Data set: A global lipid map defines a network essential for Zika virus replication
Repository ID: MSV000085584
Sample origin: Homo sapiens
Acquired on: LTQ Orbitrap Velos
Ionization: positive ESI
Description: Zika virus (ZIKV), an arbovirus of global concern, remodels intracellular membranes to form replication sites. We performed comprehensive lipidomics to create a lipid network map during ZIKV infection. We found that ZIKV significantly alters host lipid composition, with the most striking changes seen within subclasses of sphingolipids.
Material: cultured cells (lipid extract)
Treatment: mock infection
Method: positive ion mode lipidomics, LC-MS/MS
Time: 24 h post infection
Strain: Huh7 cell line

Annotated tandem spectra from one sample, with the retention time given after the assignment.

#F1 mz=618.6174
618.6196 = 0.03 [C41H80NO2+ (precursor)], 600.6085 = 0.03, 354.3737 = 0.02, 282.2794 = 0.20 [C18H36NO+], 268.2638 = 0.13 [C17H34NO+], 264.2687 = 1.00 [C18H34N+], 252.2689 = 0.12 [C17H34N+], 250.2533 = 0.67 [C17H32N+], 238.2532 = 0.08 [C16H32N+], 236.2376 = 0.04
What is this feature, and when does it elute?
ceramide; Cer 41:1;O2; C41H81NO3; [M+H-H2O]+. Sum composition; the individual chains are not resolved. It comes off at 24.8 min.

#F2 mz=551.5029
551.5038 = 1.00 [C35H67O4+ (precursor)], 239.2371 = 0.28 [C16H31O+], 221.2263 = 0.05 [C16H29+], 211.2055 = 0.01, 179.1795 = 0.01, 165.1641 = 0.03 [C12H21+], 151.1482 = 0.04 [C11H19+], 139.1481 = 0.01, 137.1325 = 0.10 [C10H17+], 125.1326 = 0.03 [C9H17+], 123.1168 = 0.21 [C9H15+], 111.1168 = 0.06 [C8H15+], 109.1011 = 0.34 [C8H13+], 97.1010 = 0.14 [C7H13+], 95.0853 = 0.47 [C7H11+]
Identity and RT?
The ion is C35H67O4+. Likely class: Glycerolipids. (p = 1.00). It comes off at 23.1 min.

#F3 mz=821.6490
821.6515 = 0.04 [C46H91N2NaO6P+ (precursor)], 762.5773 = 0.44 [C43H82NNaO6P+ (loss of C3H9N)], 639.5898 = 0.02, 638.5846 = 1.00, 616.6030 = 0.02, 598.5930 = 0.02, 146.9820 = 0.11 [C2H5NaO4P+]
What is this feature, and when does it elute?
C46H91N2NaO6P+; most likely C46H91N2O6P as [M+Na]+. No structure assigned. Likely class: Sphingolipids. (p = 0.98). It comes off at 22.5 min.

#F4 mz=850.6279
791.5965 = 0.95 [C47H84O7P+ (loss of C2H5NO)], 790.6648 = 0.77, 709.6129 = 1.00 [C47H81O4+], 667.6254 = 0.05 [C42H83O5+], 666.6009 = 0.04
Which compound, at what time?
Fragments are those of a phosphatidylethanolamine. Mass fits PE 44:5, C49H88NO8P, as [M+H]+. It comes off at 23.4 min.

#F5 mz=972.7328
648.6287 = 0.06 [C42H82NO3+], 632.6350 = 0.13 [C42H82NO2+], 630.6189 = 0.21 [C42H80NO2+], 618.6185 = 0.07 [C41H80NO2+], 384.3844 = 0.05 [C24H50NO2+], 366.3733 = 0.02, 282.2791 = 0.10 [C18H36NO+], 264.2686 = 1.00 [C18H34N+], 252.2689 = 0.24 [C17H34N+]
Identity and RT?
C54H102NO13+; most likely C54H101NO13 as [M+H]+. No structure assigned. Likely class: Sphingolipids. (p = 0.99). It comes off at 23.7 min.
